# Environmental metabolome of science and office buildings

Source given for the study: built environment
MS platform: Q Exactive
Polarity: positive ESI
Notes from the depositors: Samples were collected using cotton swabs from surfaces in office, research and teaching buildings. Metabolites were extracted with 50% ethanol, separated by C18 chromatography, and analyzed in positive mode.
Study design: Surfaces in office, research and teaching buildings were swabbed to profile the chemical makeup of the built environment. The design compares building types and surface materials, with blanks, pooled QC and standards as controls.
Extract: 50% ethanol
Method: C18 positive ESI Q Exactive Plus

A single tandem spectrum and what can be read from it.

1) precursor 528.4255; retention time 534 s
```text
{133.1011, 999} [C10H13+]
{209.1172, 398} [C12H17O3+]
{81.0699, 395} [C6H9+]
{95.0855, 312} [C7H11+]
{528.4322, 309}
{109.1010, 273} [C8H13+]
{134.1038, 264}
{465.3563, 232} [C28H49O5+]
{95.0492, 227} [C6H7O+]
{191.1061, 183} [C12H15O2+]
{167.1065, 179} [C10H15O2+]
{107.0854, 171} [C8H11+]
{57.0701, 169} [C4H9+]
{71.0855, 166} [C5H11+]
{83.0854, 164} [C6H11+]
{121.1008, 154}
{119.0855, 153} [C9H11+]
{91.0542, 147} [C7H7+]
{93.0698, 137} [C7H9+]
{227.1278, 133} [C12H19O4+]
{97.1011, 127} [C7H13+]
{109.0645, 125} [C7H9O+]
```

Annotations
1 (528.4255): Ion formula probably C30H58NO6+.
